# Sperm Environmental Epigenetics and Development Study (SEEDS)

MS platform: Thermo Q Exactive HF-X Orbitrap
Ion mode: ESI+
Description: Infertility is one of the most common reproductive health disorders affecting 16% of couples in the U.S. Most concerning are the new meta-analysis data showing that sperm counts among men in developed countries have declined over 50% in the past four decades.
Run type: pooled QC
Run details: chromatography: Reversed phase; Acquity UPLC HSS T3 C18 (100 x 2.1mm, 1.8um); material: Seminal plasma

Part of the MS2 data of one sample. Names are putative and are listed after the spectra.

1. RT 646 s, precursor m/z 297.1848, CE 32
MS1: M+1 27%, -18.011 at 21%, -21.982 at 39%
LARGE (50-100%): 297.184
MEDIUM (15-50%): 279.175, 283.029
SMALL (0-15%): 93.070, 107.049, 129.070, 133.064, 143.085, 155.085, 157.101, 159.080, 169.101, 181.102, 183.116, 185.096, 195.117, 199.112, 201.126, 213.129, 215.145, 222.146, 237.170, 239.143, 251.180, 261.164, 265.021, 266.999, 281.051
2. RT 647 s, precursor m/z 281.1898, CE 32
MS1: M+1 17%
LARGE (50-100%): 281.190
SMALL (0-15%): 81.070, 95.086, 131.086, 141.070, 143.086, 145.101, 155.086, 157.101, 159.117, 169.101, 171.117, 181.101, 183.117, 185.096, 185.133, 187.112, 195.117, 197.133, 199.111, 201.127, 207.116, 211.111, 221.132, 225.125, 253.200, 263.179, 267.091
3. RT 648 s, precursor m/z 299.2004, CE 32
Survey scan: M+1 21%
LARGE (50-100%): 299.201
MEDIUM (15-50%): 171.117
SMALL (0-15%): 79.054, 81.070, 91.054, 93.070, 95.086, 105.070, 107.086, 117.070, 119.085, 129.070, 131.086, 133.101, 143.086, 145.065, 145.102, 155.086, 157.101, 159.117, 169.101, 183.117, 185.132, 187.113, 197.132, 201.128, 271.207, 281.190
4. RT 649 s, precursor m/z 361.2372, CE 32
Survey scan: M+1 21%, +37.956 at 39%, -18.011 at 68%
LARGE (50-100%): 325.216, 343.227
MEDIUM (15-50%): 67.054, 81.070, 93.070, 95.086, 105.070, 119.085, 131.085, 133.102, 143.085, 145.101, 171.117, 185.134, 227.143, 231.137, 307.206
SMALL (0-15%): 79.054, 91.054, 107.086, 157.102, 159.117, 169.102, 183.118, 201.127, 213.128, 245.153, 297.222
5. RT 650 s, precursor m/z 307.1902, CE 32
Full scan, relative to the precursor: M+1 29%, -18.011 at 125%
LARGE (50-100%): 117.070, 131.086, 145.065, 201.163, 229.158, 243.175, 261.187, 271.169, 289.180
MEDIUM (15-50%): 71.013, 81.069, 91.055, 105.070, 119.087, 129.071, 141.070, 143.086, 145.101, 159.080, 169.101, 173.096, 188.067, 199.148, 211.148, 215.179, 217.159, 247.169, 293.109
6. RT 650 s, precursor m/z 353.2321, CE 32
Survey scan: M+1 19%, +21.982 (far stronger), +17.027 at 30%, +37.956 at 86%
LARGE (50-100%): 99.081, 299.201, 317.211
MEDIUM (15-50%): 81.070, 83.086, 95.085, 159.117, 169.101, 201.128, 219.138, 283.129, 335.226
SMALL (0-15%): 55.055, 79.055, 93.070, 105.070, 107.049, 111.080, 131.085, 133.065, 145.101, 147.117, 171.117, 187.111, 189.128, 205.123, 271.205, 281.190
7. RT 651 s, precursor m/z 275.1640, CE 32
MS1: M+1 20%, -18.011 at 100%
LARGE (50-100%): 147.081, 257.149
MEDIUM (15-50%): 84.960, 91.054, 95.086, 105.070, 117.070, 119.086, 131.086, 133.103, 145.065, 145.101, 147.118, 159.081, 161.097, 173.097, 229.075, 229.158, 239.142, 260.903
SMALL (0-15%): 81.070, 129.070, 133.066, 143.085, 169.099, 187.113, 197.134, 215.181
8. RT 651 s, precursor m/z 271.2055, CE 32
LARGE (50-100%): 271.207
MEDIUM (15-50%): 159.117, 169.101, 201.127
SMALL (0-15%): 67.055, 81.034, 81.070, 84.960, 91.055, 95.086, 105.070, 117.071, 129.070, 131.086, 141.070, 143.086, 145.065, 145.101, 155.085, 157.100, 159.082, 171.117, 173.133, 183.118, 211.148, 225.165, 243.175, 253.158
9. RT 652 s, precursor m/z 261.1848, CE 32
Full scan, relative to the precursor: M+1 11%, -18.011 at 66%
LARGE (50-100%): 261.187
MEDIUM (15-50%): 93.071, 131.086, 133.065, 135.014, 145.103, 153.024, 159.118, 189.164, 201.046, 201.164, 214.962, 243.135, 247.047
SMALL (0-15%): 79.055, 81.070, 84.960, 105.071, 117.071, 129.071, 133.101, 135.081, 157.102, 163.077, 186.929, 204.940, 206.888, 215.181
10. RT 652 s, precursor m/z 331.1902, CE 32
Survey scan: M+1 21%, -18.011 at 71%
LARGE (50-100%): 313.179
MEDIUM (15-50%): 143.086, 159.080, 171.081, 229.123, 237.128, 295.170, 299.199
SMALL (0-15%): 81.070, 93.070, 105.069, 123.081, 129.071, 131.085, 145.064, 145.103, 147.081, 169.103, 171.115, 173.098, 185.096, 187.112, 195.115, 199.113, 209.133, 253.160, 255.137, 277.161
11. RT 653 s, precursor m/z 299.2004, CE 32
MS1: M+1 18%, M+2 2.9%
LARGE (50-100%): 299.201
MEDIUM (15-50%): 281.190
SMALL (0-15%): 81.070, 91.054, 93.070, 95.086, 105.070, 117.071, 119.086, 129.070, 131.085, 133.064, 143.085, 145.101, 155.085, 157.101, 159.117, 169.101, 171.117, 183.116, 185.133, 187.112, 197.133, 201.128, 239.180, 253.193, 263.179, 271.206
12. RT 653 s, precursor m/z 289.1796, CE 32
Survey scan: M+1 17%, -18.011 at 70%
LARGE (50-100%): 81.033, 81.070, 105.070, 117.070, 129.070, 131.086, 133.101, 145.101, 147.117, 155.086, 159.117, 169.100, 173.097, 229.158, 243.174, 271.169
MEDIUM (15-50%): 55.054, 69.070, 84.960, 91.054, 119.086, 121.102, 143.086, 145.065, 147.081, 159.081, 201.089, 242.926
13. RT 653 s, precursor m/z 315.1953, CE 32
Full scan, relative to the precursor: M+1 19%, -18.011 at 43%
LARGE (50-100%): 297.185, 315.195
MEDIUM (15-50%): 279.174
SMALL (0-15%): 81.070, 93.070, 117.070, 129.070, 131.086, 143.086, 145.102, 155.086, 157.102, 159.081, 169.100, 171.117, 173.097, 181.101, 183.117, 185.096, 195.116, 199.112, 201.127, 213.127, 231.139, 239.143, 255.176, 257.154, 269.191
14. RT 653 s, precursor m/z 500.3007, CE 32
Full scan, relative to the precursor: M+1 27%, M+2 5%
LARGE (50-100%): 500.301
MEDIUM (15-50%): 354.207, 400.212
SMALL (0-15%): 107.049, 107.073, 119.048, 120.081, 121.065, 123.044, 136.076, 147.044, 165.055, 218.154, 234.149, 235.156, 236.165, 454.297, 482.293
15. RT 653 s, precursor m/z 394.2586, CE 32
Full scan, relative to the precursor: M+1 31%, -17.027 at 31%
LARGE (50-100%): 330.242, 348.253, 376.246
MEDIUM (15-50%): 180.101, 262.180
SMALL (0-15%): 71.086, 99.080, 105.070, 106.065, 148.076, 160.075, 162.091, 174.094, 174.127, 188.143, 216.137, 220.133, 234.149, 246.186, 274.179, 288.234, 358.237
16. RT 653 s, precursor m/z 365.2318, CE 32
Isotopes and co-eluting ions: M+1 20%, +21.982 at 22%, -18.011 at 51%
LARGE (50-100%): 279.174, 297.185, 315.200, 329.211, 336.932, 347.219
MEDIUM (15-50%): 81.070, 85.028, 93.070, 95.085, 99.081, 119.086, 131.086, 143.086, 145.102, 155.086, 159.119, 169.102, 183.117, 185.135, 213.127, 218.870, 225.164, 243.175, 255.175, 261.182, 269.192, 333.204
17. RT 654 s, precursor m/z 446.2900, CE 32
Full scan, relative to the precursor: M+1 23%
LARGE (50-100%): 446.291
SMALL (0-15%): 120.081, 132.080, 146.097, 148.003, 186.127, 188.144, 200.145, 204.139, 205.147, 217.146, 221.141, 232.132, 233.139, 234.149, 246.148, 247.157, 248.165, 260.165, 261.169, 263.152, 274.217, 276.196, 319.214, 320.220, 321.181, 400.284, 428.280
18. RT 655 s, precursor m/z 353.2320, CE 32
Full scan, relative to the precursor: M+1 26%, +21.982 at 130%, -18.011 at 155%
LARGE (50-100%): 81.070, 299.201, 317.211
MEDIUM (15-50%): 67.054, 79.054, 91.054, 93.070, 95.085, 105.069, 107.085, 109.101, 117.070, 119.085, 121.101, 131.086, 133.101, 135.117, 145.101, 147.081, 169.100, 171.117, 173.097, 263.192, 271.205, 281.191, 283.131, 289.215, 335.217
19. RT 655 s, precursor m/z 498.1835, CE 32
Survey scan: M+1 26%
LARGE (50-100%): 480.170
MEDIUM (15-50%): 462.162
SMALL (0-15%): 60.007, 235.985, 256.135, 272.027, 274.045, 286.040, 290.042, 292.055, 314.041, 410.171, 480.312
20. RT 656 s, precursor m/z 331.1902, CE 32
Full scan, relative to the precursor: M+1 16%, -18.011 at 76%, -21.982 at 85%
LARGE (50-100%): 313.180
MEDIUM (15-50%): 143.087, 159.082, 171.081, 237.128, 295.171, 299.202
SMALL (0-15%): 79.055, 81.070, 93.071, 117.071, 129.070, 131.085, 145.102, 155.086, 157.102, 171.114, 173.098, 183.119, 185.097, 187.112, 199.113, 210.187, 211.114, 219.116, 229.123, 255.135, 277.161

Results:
1 (297.1848): The ion is C20H25O2+.
Assigned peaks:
- 93.070 = C7H9+
- 107.049 = C7H7O+
- 129.070 = C10H9+
- 133.064 = C9H9O+
- 143.085 = C11H11+
- 155.085 = C12H11+
- 157.101 = C12H13+
- 159.080 = C11H11O+
- 169.101 = C13H13+
- 181.102 = C14H13+
- 183.116 = C14H15+
- 185.096 = C13H13O+
- 195.117 = C15H15+
- 199.112 = C14H15O+ (loss of C6H10O)
- 239.143 = C17H19O+ (loss of C3H6O)
- 251.180 = C19H23+ (loss of CH2O2)
- 261.164 = C20H21+ (loss of 2 H2O)
- 279.175 = C20H23O+ (loss of H2O)
- 297.184 = C20H25O2+ (precursor)
2 (281.1898): The ion is C20H25O+. Confidence 0.99.
Assigned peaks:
- 81.070 = C6H9+
- 95.086 = C7H11+
- 131.086 = C10H11+
- 141.070 = C11H9+
- 143.086 = C11H11+
- 145.101 = C11H13+
- 155.086 = C12H11+
- 157.101 = C12H13+
- 159.117 = C12H15+
- 169.101 = C13H13+
- 171.117 = C13H15+
- 181.101 = C14H13+
- 183.117 = C14H15+ (loss of C6H10O)
- 185.096 = C13H13O+ (loss of C7H12)
- 185.133 = C14H17+ (loss of C6H8O)
- 187.112 = C13H15O+ (loss of C7H10)
- 195.117 = C15H15+ (loss of C5H10O)
- 197.133 = C15H17+ (loss of C5H8O)
- 199.111 = C14H15O+ (loss of C6H10)
- 201.127 = C14H17O+ (loss of C6H8)
- 207.116 = C16H15+ (loss of C4H10O)
- 211.111 = C15H15O+ (loss of C5H10)
- 221.132 = C17H17+ (loss of C3H8O)
- 263.179 = C20H23+ (loss of H2O)
- 281.190 = C20H25O+ (precursor)
3 (299.2004): The ion is C20H27O2+. Confidence 1.00.
Assigned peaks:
- 79.054 = C6H7+
- 81.070 = C6H9+
- 91.054 = C7H7+
- 93.070 = C7H9+
- 95.086 = C7H11+
- 105.070 = C8H9+
- 107.086 = C8H11+
- 117.070 = C9H9+
- 119.085 = C9H11+
- 129.070 = C10H9+
- 131.086 = C10H11+
- 133.101 = C10H13+
- 143.086 = C11H11+
- 145.065 = C10H9O+
- 145.102 = C11H13+
- 155.086 = C12H11+
- 157.101 = C12H13+
- 159.117 = C12H15+
- 169.101 = C13H13+
- 171.117 = C13H15+
- 183.117 = C14H15+
- 185.132 = C14H17+
- 187.113 = C13H15O+
- 197.132 = C15H17+
- 201.128 = C14H17O+ (loss of C6H10O)
- 271.207 = C19H27O+ (loss of CO)
- 281.190 = C20H25O+ (loss of H2O)
- 299.201 = C20H27O2+ (precursor)
4 (361.2372): Not annotated.
5 (307.1902): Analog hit: a known compound | C=C1C(=O)OC2C1CCC(C)C(CCC(=O)O)C2(C)O | [M+H-H2O]+ | delta +42.0470 | +C3H6. 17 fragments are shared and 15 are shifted. That gives C18H27O4+. The scaffold is a hypothesis.
Assigned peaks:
- 81.069 = C6H9+
- 91.055 = C7H7+
- 105.070 = C8H9+
- 117.070 = C9H9+
- 129.071 = C10H9+
- 131.086 = C10H11+
- 141.070 = C11H9+
- 143.086 = C11H11+
- 145.065 = C10H9O+
- 145.101 = C11H13+
- 159.080 = C11H11O+
- 173.096 = C12H13O+
- 199.148 = C15H19+
- 201.163 = C15H21+
- 211.148 = C16H19+ (loss of C2H8O4)
- 215.179 = C16H23+ (loss of C2H4O4)
- 217.159 = C15H21O+ (loss of C3H6O3)
- 229.158 = C16H21O+ (loss of C2H6O3)
- 243.175 = C17H23O+ (loss of CH2O2 + H2O)
- 271.169 = C18H23O2+ (loss of 2 H2O)
- 289.180 = C18H25O3+ (loss of H2O)
6 (353.2321): The ion is C20H33O5+. Confidence 1.00.
Ranked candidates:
- 15-keto Prostaglandin E1, CCCCCC(=O)C=CC1C(O)CC(=O)C1CCCCCCC(=O)O as [M+H]+ (19%)
- CC(O)CCCC(O)C=CC1C=CC(=O)C1CCCCCCC(=O)O as [M+H]+ (12%)
- 20-hydroxy prostaglandin A1, O=C(O)CCCCCCC1C(=O)C=CC1C=CC(O)CCCCCO as [M+H]+ (6%)
- 19R-Hydroxy-PGE1, CC(O)CCCC(O)C=CC1C(O)CC(=O)C1CCCCCCC(=O)O as [M+H-H2O]+ (5%)
- CCCCCC(=O)C=CC1CC(O)C(=O)C1CCCCCCC(=O)O as [M+H]+ (5%)
- other (53%)
Assigned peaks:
- 55.055 = C4H7+
- 79.055 = C6H7+
- 81.070 = C6H9+
- 83.086 = C6H11+
- 93.070 = C7H9+
- 95.085 = C7H11+
- 99.081 = C6H11O+
- 105.070 = C8H9+
- 107.049 = C7H7O+
- 111.080 = C7H11O+
- 131.085 = C10H11+
- 133.065 = C9H9O+
- 145.101 = C11H13+
- 147.117 = C11H15+
- 159.117 = C12H15+
- 169.101 = C13H13+
- 171.117 = C13H15+
- 187.111 = C13H15O+
- 189.128 = C13H17O+
- 205.123 = C13H17O2+
- 219.138 = C14H19O2+
- 271.205 = C19H27O+ (loss of CH6O4)
- 281.190 = C20H25O+ (loss of H8O4)
- 299.201 = C20H27O2+ (loss of 3 H2O)
- 317.211 = C20H29O3+ (loss of 2 H2O)
7 (275.1640): The ion is C17H23O3+.
Assigned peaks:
- 81.070 = C6H9+
- 91.054 = C7H7+
- 95.086 = C7H11+
- 105.070 = C8H9+
- 117.070 = C9H9+
- 119.086 = C9H11+
- 129.070 = C10H9+
- 131.086 = C10H11+
- 133.066 = C9H9O+
- 143.085 = C11H11+
- 145.065 = C10H9O+
- 145.101 = C11H13+
- 147.081 = C10H11O+
- 147.118 = C11H15+
- 159.081 = C11H11O+
- 161.097 = C11H13O+
- 173.097 = C12H13O+
- 187.113 = C13H15O+ (loss of C4H8O2)
- 229.158 = C16H21O+ (loss of CH2O2)
8 (271.2055): The ion is C19H27O+. Confidence 1.00.
Assigned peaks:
- 67.055 = C5H7+
- 81.034 = C5H5O+
- 81.070 = C6H9+
- 91.055 = C7H7+
- 95.086 = C7H11+
- 105.070 = C8H9+
- 117.071 = C9H9+
- 129.070 = C10H9+
- 131.086 = C10H11+
- 141.070 = C11H9+
- 143.086 = C11H11+
- 145.065 = C10H9O+
- 145.101 = C11H13+
- 155.085 = C12H11+
- 157.100 = C12H13+
- 159.117 = C12H15+
- 169.101 = C13H13+
- 171.117 = C13H15+
- 173.133 = C13H17+ (loss of C6H10O)
- 183.118 = C14H15+ (loss of C5H12O)
- 201.127 = C14H17O+ (loss of C5H10)
- 211.148 = C16H19+ (loss of C3H8O)
- 243.175 = C17H23O+ (loss of C2H4)
- 271.207 = C19H27O+ (precursor)
9 (261.1848): The ion is C17H25O2+. Confidence 0.92.
Assigned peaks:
- 79.055 = C6H7+
- 81.070 = C6H9+
- 93.071 = C7H9+
- 105.071 = C8H9+
- 117.071 = C9H9+
- 131.086 = C10H11+
- 133.065 = C9H9O+
- 133.101 = C10H13+
- 135.081 = C9H11O+
- 157.102 = C12H13+
- 159.118 = C12H15+
- 189.164 = C14H21+ (loss of C3H4O2)
- 201.164 = C15H21+ (loss of C2H4O2)
- 215.181 = C16H23+ (loss of CH2O2)
- 261.187 = C17H25O2+ (precursor)
10 (331.1902): The ion is C20H27O4+. Confidence 1.00.
Assigned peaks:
- 81.070 = C6H9+
- 93.070 = C7H9+
- 105.069 = C8H9+
- 123.081 = C8H11O+
- 129.071 = C10H9+
- 131.085 = C10H11+
- 143.086 = C11H11+
- 147.081 = C10H11O+
- 159.080 = C11H11O+
- 171.081 = C12H11O+
- 185.096 = C13H13O+
- 187.112 = C13H15O+
- 199.113 = C14H15O+
- 209.133 = C16H17+
- 229.123 = C15H17O2+
- 237.128 = C17H17O+ (loss of C3H10O3)
- 295.170 = C20H23O2+ (loss of 2 H2O)
- 313.179 = C20H25O3+ (loss of H2O)
11 (299.2004): The ion is C20H27O2+.
Assigned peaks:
- 81.070 = C6H9+
- 91.054 = C7H7+
- 93.070 = C7H9+
- 95.086 = C7H11+
- 105.070 = C8H9+
- 117.071 = C9H9+
- 119.086 = C9H11+
- 129.070 = C10H9+
- 131.085 = C10H11+
- 133.064 = C9H9O+
- 143.085 = C11H11+
- 145.101 = C11H13+
- 155.085 = C12H11+
- 157.101 = C12H13+
- 159.117 = C12H15+
- 169.101 = C13H13+
- 171.117 = C13H15+
- 183.116 = C14H15+
- 185.133 = C14H17+
- 187.112 = C13H15O+
- 197.133 = C15H17+
- 201.128 = C14H17O+ (loss of C6H10O)
- 239.180 = C18H23+ (loss of C2H4O2)
- 263.179 = C20H23+ (loss of 2 H2O)
- 271.206 = C19H27O+ (loss of CO)
- 281.190 = C20H25O+ (loss of H2O)
- 299.201 = C20H27O2+ (precursor)
12 (289.1796): The ion is C18H25O3+.
Assigned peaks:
- 55.054 = C4H7+
- 69.070 = C5H9+
- 81.033 = C5H5O+
- 81.070 = C6H9+
- 91.054 = C7H7+
- 105.070 = C8H9+
- 117.070 = C9H9+
- 119.086 = C9H11+
- 121.102 = C9H13+
- 129.070 = C10H9+
- 131.086 = C10H11+
- 133.101 = C10H13+
- 143.086 = C11H11+
- 145.065 = C10H9O+
- 145.101 = C11H13+
- 147.081 = C10H11O+
- 147.117 = C11H15+
- 155.086 = C12H11+
- 159.081 = C11H11O+
- 159.117 = C12H15+
- 173.097 = C12H13O+
- 229.158 = C16H21O+ (loss of C2H4O2)
- 243.174 = C17H23O+ (loss of CH2O2)
- 271.169 = C18H23O2+ (loss of H2O)
13 (315.1953): The ion is C20H27O3+. Confidence 1.00.
Assigned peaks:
- 81.070 = C6H9+
- 93.070 = C7H9+
- 117.070 = C9H9+
- 129.070 = C10H9+
- 131.086 = C10H11+
- 143.086 = C11H11+
- 145.102 = C11H13+
- 155.086 = C12H11+
- 157.102 = C12H13+
- 159.081 = C11H11O+
- 171.117 = C13H15+
- 173.097 = C12H13O+
- 181.101 = C14H13+
- 183.117 = C14H15+
- 185.096 = C13H13O+
- 199.112 = C14H15O+
- 201.127 = C14H17O+
- 213.127 = C15H17O+
- 231.139 = C15H19O2+ (loss of C5H8O)
- 239.143 = C17H19O+ (loss of C3H8O2)
- 257.154 = C17H21O2+ (loss of C3H6O)
- 269.191 = C19H25O+ (loss of CH2O2)
- 279.174 = C20H23O+ (loss of 2 H2O)
- 297.185 = C20H25O2+ (loss of H2O)
- 315.195 = C20H27O3+ (precursor)
14 (500.3007): The ion is C29H42NO6+. Class: Carboxylic acids and derivatives. Confidence 0.97.
Assigned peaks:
- 107.049 = C7H7O+
- 107.073 = C7H9N+•
- 120.081 = C8H10N+
- 121.065 = C8H9O+
- 123.044 = C7H7O2+
- 136.076 = C8H10NO+
- 147.044 = C9H7O2+
- 165.055 = C9H9O3+
- 218.154 = C14H20NO+
- 234.149 = C14H20NO2+
- 235.156 = C14H21NO2+•
- 236.165 = C14H22NO2+
- 354.207 = C22H28NO3+
- 400.212 = C23H30NO5+
- 454.297 = C28H40NO4+ (loss of CH2O2)
- 500.301 = C29H42NO6+ (precursor)
15 (394.2586): C22H36NO5+; most likely C22H35NO5 as [M+H]+. No structure assigned. Confidence 0.94.
Assigned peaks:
- 71.086 = C5H11+
- 99.080 = C6H11O+
- 105.070 = C8H9+
- 106.065 = C7H8N+
- 148.076 = C9H10NO+
- 160.075 = C10H10NO+
- 162.091 = C10H12NO+
- 180.101 = C10H14NO2+
- 188.143 = C13H18N+
- 220.133 = C13H18NO2+
- 234.149 = C14H20NO2+
- 246.186 = C16H24NO+
- 262.180 = C16H24NO2+
- 330.242 = C21H32NO2+ (loss of CH2O2 + H2O)
- 348.253 = C21H34NO3+ (loss of CH2O2)
- 358.237 = C22H32NO3+ (loss of 2 H2O)
16 (365.2318): The ion is C21H33O5+.
Assigned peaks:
- 81.070 = C6H9+
- 85.028 = C4H5O2+
- 93.070 = C7H9+
- 95.085 = C7H11+
- 99.081 = C6H11O+
- 119.086 = C9H11+
- 131.086 = C10H11+
- 143.086 = C11H11+
- 145.102 = C11H13+
- 155.086 = C12H11+
- 169.102 = C13H13+
- 183.117 = C14H15+
- 243.175 = C17H23O+
- 255.175 = C18H23O+
- 279.174 = C20H23O+ (loss of CH10O4)
- 297.185 = C20H25O2+ (loss of CH8O3)
- 329.211 = C21H29O3+ (loss of 2 H2O)
17 (446.2900): The ion is C26H40NO5+.
Assigned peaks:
- 120.081 = C8H10N+
- 132.080 = C9H10N+
- 146.097 = C10H12N+
- 186.127 = C13H16N+
- 188.144 = C13H18N+
- 204.139 = C13H18NO+
- 217.146 = C14H19NO+•
- 233.139 = C11H21O5+
- 234.149 = C14H20NO2+
- 246.148 = C15H20NO2+
- 247.157 = C15H21NO2+•
- 248.165 = C15H22NO2+
- 260.165 = C16H22NO2+
- 263.152 = C15H21NO3+•
- 274.217 = C18H28NO+
- 276.196 = C17H26NO2+
- 319.214 = C19H29NO3+•
- 400.284 = C25H38NO3+ (loss of CH2O2)
- 428.280 = C26H38NO4+ (loss of H2O)
- 446.291 = C26H40NO5+ (precursor)
18 (353.2320): The ion is C20H33O5+.
Assigned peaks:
- 67.054 = C5H7+
- 79.054 = C6H7+
- 81.070 = C6H9+
- 91.054 = C7H7+
- 93.070 = C7H9+
- 95.085 = C7H11+
- 105.069 = C8H9+
- 107.085 = C8H11+
- 109.101 = C8H13+
- 117.070 = C9H9+
- 119.085 = C9H11+
- 121.101 = C9H13+
- 131.086 = C10H11+
- 133.101 = C10H13+
- 135.117 = C10H15+
- 145.101 = C11H13+
- 147.081 = C10H11O+
- 171.117 = C13H15+
- 173.097 = C12H13O+
- 271.205 = C19H27O+ (loss of CH6O4)
- 281.191 = C20H25O+ (loss of H8O4)
- 299.201 = C20H27O2+ (loss of 3 H2O)
- 317.211 = C20H29O3+ (loss of 2 H2O)
19 (498.1835): Unassigned.
20 (331.1902): The ion is C20H27O4+. Confidence 1.00.
Assigned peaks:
- 79.055 = C6H7+
- 81.070 = C6H9+
- 93.071 = C7H9+
- 117.071 = C9H9+
- 129.070 = C10H9+
- 131.085 = C10H11+
- 145.102 = C11H13+
- 155.086 = C12H11+
- 157.102 = C12H13+
- 171.081 = C12H11O+
- 185.097 = C13H13O+
- 187.112 = C13H15O+
- 219.116 = C17H15+
- 229.123 = C15H17O2+
- 237.128 = C17H17O+ (loss of C3H10O3)
- 313.180 = C20H25O3+ (loss of H2O)
